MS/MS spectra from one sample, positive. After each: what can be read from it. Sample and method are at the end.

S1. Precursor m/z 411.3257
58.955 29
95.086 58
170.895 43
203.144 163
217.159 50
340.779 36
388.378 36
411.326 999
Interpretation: Composition C28H43O2+; not identified further. Eluted at 7.3 min.
Fragment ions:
- 95.086 = C7H11+
- 203.144 = C14H19O+
- 217.159 = C15H21O+
- 411.326 = C28H43O2+ (precursor)

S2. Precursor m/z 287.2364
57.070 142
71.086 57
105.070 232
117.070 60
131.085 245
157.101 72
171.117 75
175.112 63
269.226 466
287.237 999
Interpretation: Composition C20H31O+; not identified further. Eluted at 7.8 min.
Fragment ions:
- 57.070 = C4H9+
- 71.086 = C5H11+
- 105.070 = C8H9+
- 117.070 = C9H9+
- 131.085 = C10H11+
- 157.101 = C12H13+
- 171.117 = C13H15+
- 175.112 = C12H15O+
- 269.226 = C20H29+
- 287.237 = C20H31O+ (precursor)

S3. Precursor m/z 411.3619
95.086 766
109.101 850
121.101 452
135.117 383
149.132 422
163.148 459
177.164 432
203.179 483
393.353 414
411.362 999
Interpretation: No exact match. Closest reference: lanosterol, CC(C)=CCCC(C)C1CCC2(C)C3=C(CCC12C)C1(C)CCC(O)C(C)(C)C1CC3 ([M+H]+ 427.3934), shifted by -16.0313 (-CH4). So [M+H]+ of C29H46O. The link is tentative. Eluted at 7.9 min.
Fragment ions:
- 95.086 = C7H11+
- 109.101 = C8H13+
- 121.101 = C9H13+
- 135.117 = C10H15+
- 149.132 = C11H17+
- 163.148 = C12H19+
- 177.164 = C13H21+
- 203.179 = C15H23+
- 393.353 = C29H45+
- 411.362 = C29H47O+ (precursor)

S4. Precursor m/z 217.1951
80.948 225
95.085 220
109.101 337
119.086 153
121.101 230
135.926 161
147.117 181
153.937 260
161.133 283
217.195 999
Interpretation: Composition C16H25+; not identified further. Eluted at 7.9 min.
Fragment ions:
- 95.085 = C7H11+
- 109.101 = C8H13+
- 119.086 = C9H11+
- 121.101 = C9H13+
- 147.117 = C11H15+
- 161.133 = C12H17+
- 217.195 = C16H25+ (precursor)

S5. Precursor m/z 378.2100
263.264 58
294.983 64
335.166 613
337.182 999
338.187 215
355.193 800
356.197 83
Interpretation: No confident match or formula. Eluted at 8.3 min.

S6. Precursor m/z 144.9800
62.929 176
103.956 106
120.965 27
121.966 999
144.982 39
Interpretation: Unknown. Eluted at 8.4 min.

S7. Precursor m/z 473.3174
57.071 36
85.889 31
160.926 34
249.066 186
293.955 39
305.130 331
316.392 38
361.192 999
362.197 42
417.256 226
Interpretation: Ion C29H46O3P+, likely [M+H]+ of C29H45O3P; structure open. Eluted at 9.0 min.
Candidates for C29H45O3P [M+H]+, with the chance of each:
- CC(C)(C)c1ccc(OP(C)(=O)Oc2ccc(C(C)(C)C)cc2C(C)(C)C)c(C(C)(C)C)c1 0.25
- bis(2,4-ditert-butylphenyl) methyl phosphite, COP(Oc1ccc(C(C)(C)C)cc1C(C)(C)C)Oc1ccc(C(C)(C)C)cc1C(C)(C)C 0.14
- Cc1cc(C(C)(C)C)c(OP(O)Oc2ccc(C(C)(C)C)cc2C(C)(C)C)c(C(C)(C)C)c1 0.11
- none of these 0.50
Fragment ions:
- 305.130 = C17H22O3P+
- 361.192 = C21H30O3P+
- 417.256 = C25H38O3P+

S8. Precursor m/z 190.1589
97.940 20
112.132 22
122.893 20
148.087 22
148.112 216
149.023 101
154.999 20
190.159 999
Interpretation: Composition C13H20N+; not identified further. Eluted at 9.1 min.
Candidates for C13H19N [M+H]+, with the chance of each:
- 3,3-dimethyl-6-propan-2-yl-1,2-dihydroindole, CC(C)c1ccc2c(c1)NCC2(C)C 0.04
- 2-methyl-8-propan-2-yl-1,2,3,4-tetrahydroquinoline, CC1CCc2cccc(C(C)C)c2N1 0.04
- 3,3-dimethyl-7-propan-2-yl-1,2-dihydroindole, CC(C)c1cccc2c1NCC2(C)C 0.04
- none of these 0.88
Fragment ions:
- 148.112 = C10H14N+
- 190.159 = C13H20N+ (precursor)

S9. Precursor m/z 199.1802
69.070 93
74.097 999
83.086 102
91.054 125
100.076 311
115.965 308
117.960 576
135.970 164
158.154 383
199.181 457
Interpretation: Composition C11H23N2O+; not identified further. Eluted at 9.4 min.
Fragment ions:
- 69.070 = C5H9+
- 74.097 = C4H12N+
- 83.086 = C6H11+
- 91.054 = C7H7+
- 100.076 = C5H10NO+
- 158.154 = C9H20NO+
- 199.181 = C11H23N2O+ (precursor)

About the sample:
Sample origin: Rattus norvegicus
Acquired on: Q Exactive
Setting: site MI
Method: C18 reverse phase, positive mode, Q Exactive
Extract: 50% MeOH
Material: cecum
Dataset: CMI - SEED - Cecum Metabolomics
